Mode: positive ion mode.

Spectrum(spectrumId="F1", precursorMz=929.7538, precursorCharge="1+", productMz=np.array([95.0852,109.1007,121.1009,265.2525,327.2292,339.2892,353.2447,575.5018,577.5180,597.4858,599.5007,601.5208,603.5349,623.5005,625.5174,627.5374,647.5007,648.5037,649.5159,651.5341,673.5157,929.7566]), height=np.array([9,6,7,13,10,16,10,9,31,10,25,6,42,8,104,8,155,8,16,37,65,999]), label=["C7H11+","C8H13+","C9H13+","C18H33O+","C20H32NaO2+","C21H39O3+","C22H34NaO2+","","","","","C39H69O4+","C39H71O4+","","","","","","","","C43H70NaO4+","C59H102NaO6+ precursor"])
Annotation: Tentative composition C59H102NaO6+. RT 1649 s.

Spectrum(spectrumId="F2", precursorMz=832.7370, precursorCharge="1+", productMz=np.array([95.0853,97.1010,109.1010,121.1011,123.1167,135.1167,137.1324,149.1324,237.2214,263.2368,533.4558,535.4720,537.4871,547.4717,549.4870,559.4718,561.4880,573.4877,575.5038,587.5030,589.5188,601.5190]), height=np.array([259,71,185,121,143,126,77,63,91,124,197,999,74,299,55,188,547,484,130,239,58,94]), label=["C7H11+","C7H13+","C8H13+","C9H13+","C9H15+","C10H15+","C10H17+","C11H17+","C16H29O+","C18H31O+","C34H61O4+","C34H63O4+","C34H65O4+","C35H63O4+","C35H65O4+","C36H63O4+","C36H65O4+","C37H65O4+","C37H67O4+","C38H67O4+","C38H69O4+","C39H69O4+"])
Annotation: Lipid: TG 49:3 (C52H94O6, [M+NH4]+). Only the total of carbons and double bonds is known. RT 1614 s.

Spectrum(spectrumId="F3", precursorMz=842.7213, precursorCharge="1+", productMz=np.array([93.0696,95.0853,97.1010,107.0853,109.1010,121.1011,123.1168,133.1013,135.1168,137.1326,149.1325,161.1325,209.1901,237.2215,261.2213,263.2370,543.4394,545.4566,547.4718,571.4726,573.4876,599.5032]), height=np.array([109,254,92,93,198,237,146,71,209,67,124,66,97,104,101,145,116,999,498,556,133,465]), label=["C7H9+","C7H11+","C7H13+","C8H11+","C8H13+","C9H13+","C9H15+","C10H13+","C10H15+","C10H17+","C11H17+","C12H17+","C14H25O+","C16H29O+","C18H29O+","C18H31O+","C35H59O4+","C35H61O4+","C35H63O4+","C37H63O4+","C37H65O4+","C39H67O4+"])
Annotation: Lipid: TG 50:5 (C53H92O6, [M+NH4]+). Only the total of carbons and double bonds is known. RT 1569 s.

Spectrum(spectrumId="F4", precursorMz=820.7365, precursorCharge="1+", productMz=np.array([95.0853,97.1009,109.1010,111.1167,121.1011,123.1167,135.1169,137.1324,149.1327,211.2059,239.2369,263.2371,265.2528,285.2429,313.2737,521.4567,523.4719,547.4718,549.4874,551.5031,575.5037,577.5186]), height=np.array([277,81,195,56,115,117,72,71,47,106,107,89,48,77,117,290,801,999,306,146,639,177]), label=["C7H11+","C7H13+","C8H13+","C8H15+","C9H13+","C9H15+","C10H15+","C10H17+","C11H17+","C14H27O+","C16H31O+","C18H31O+","C18H33O+","C17H33O3+","C19H37O3+","C33H61O4+","C33H63O4+","C35H63O4+","C35H65O4+","C35H67O4+","C37H67O4+","C37H69O4+"])
Annotation: [M+NH4]+ of TG 48:2, C51H94O6 (rule-based lipid annotation). Only the total of carbons and double bonds is known. RT 1638 s.

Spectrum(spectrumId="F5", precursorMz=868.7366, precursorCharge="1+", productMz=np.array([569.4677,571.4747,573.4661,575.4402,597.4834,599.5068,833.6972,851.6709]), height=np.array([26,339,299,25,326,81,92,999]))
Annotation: Level 3: TG 52:6 | C55H94O6 | [M+NH4]+. RT 1575 s.

Spectrum(spectrumId="F6", precursorMz=766.6907, precursorCharge="1+", productMz=np.array([95.0853,97.1010,109.1011,111.1168,121.1012,123.1168,135.1169,137.1326,155.1432,183.1744,211.2060,237.2216,239.2370,247.2421,265.2526,467.4098,493.4253,495.4414,521.4570,523.4721,549.4879,577.5192]), height=np.array([274,88,200,62,94,113,80,82,84,114,109,83,90,43,141,929,999,506,868,163,756,425]), label=["C7H11+","C7H13+","C8H13+","C8H15+","C9H13+","C9H15+","C10H15+","C10H17+","C10H19O+","C12H23O+","C14H27O+","C16H29O+","C16H31O+","C18H31+","C18H33O+","C29H55O4+","C31H57O4+","C31H59O4+","C33H61O4+","C33H63O4+","C35H65O4+","C37H69O4+"])
Annotation: [M+NH4]+ of TG 44:1, C47H88O6 (rule-based lipid annotation). Sum composition; the individual chains are not resolved. RT 1589 s.

Spectrum(spectrumId="F7", precursorMz=860.7684, precursorCharge="1+", productMz=np.array([95.0853,97.1009,109.1010,111.1168,121.1011,123.1168,135.1169,137.1326,149.1325,151.1481,225.2212,245.2263,251.2371,263.2371,265.2528,561.4882,563.5037,573.4882,575.5037,587.5034,589.5193,601.5195]), height=np.array([235,87,183,51,117,129,109,74,70,46,49,48,74,147,100,638,999,67,469,436,161,512]), label=["C7H11+","C7H13+","C8H13+","C8H15+","C9H13+","C9H15+","C10H15+","C10H17+","C11H17+","C11H19+","C15H29O+","C18H29+","C17H31O+","C18H31O+","C18H33O+","C36H65O4+","C36H67O4+","C37H65O4+","C37H67O4+","C38H67O4+","C38H69O4+","C39H69O4+"])
Annotation: Level 3: TG 51:3 | C54H98O6 | [M+NH4]+. RT 1642 s.

Spectrum(spectrumId="F8", precursorMz=577.5162, precursorCharge="1+", productMz=np.array([93.0695,95.0853,96.0886,97.1009,107.0854,109.1010,111.1167,121.1011,123.1167,125.1324,135.1168,137.1324,149.1324,151.1481,153.1274,163.1482,165.1638,221.2267,239.2369,247.2422,265.2525,577.5178]), height=np.array([39,358,21,155,42,241,69,132,135,19,134,64,73,43,20,33,34,18,115,78,159,999]), label=["C7H9+","C7H11+","","C7H13+","C8H11+","C8H13+","C8H15+","C9H13+","C9H15+","C9H17+","C10H15+","C10H17+","C11H17+","C11H19+","C10H17O+","C12H19+","C12H21+","C16H29+","C16H31O+","C18H31+","C18H33O+","C37H69O4+ precursor"])
Annotation: Ion formula C37H69O4+; adduct and structure open. Likely class: Glycerolipids. RT 1657 s.

Spectrum(spectrumId="F9", precursorMz=846.7513, precursorCharge="1+", productMz=np.array([93.0696,95.0853,97.1010,107.0854,109.1011,111.1168,121.1011,123.1168,135.1169,137.1325,149.1325,219.2106,237.2215,247.2418,265.2526,311.2578,547.4720,549.4880,573.4880,575.5037,601.5190,603.5338]), height=np.array([30,119,56,28,83,43,122,61,117,39,64,54,156,33,104,34,696,115,43,999,66,50]), label=["","C7H11+","C7H13+","","C8H13+","C8H15+","C9H13+","C9H15+","C10H15+","","C11H17+","C16H27+","C16H29O+","","C18H33O+","","C35H63O4+","C35H65O4+","C37H65O4+","C37H67O4+","C39H69O4+","C39H71O4+"])
Annotation: Lipid: TG 50:3 (C53H96O6, [M+NH4]+). RT 1623 s.

Spectrum(spectrumId="F10", precursorMz=886.7834, precursorCharge="1+", productMz=np.array([93.0696,95.0853,97.1010,107.0853,109.1010,111.1167,121.1012,123.1168,135.1169,137.1324,149.1325,163.1482,245.2265,247.2422,251.2369,263.2369,265.2526,339.2895,587.5032,589.5192,599.5038,601.5191]), height=np.array([58,231,76,54,149,47,130,104,128,64,84,56,50,45,107,142,130,48,719,999,192,660]), label=["C7H9+","C7H11+","C7H13+","C8H11+","C8H13+","C8H15+","C9H13+","C9H15+","C10H15+","C10H17+","C11H17+","C12H19+","C18H29+","C18H31+","C17H31O+","C18H31O+","C18H33O+","C21H39O3+","C38H67O4+","C38H69O4+","C39H67O4+","C39H69O4+"])
Annotation: [M+NH4]+ of TG 53:4, C56H100O6 (rule-based lipid annotation). Sum composition; the individual chains are not resolved. RT 1643 s.

Spectrum(spectrumId="F11", precursorMz=896.7661, precursorCharge="1+", productMz=np.array([93.0696,95.0853,107.0855,109.1011,121.1011,123.1168,133.1012,135.1169,137.1325,147.1169,149.1326,161.1325,163.1483,175.1481,245.2264,263.2370,264.2404,337.2739,543.4779,599.5034,600.5070,880.7475]), height=np.array([75,271,80,154,118,121,78,79,72,65,69,81,59,78,72,218,76,86,50,888,999,143]), label=["C7H9+","C7H11+","C8H11+","C8H13+","C9H13+","C9H15+","C10H13+","C10H15+","C10H17+","C11H15+","C11H17+","C12H17+","C12H19+","C13H19+","C18H29+","C18H31O+","","C21H37O3+","C36H63O3+","C39H67O4+","","C57H100O6+•"])
Annotation: [M+NH4]+ of TG 54:6, C57H98O6 (rule-based lipid annotation). RT 1603 s.

Spectrum(spectrumId="F12", precursorMz=879.7371, precursorCharge="1+", productMz=np.array([95.0852,109.1010,121.1011,123.1169,135.1172,239.2365,263.2366,265.2525,303.2284,575.5034,577.5184,578.5208,597.4852,598.4886,599.5007,601.5189,602.5209,603.5324,623.5013,624.5058,625.5204,879.7400]), height=np.array([16,10,8,8,7,8,9,12,7,98,92,8,112,7,77,95,7,7,113,7,7,999]), label=["C7H11+","C8H13+","C9H13+","C9H15+","C10H15+","C16H31O+","C18H31O+","C18H33O+","C18H32NaO2+","C37H67O4+","","","","","","","","","C39H68NaO4+","","C41H69O4+","C55H100NaO6+ precursor"])
Annotation: C55H100NaO6+; most likely C55H100O6 as [M+Na]+. No structure assigned. Likely class: Glycerolipids. RT 1659 s.

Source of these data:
Mass spectrometer: LTQ Velos ETD
This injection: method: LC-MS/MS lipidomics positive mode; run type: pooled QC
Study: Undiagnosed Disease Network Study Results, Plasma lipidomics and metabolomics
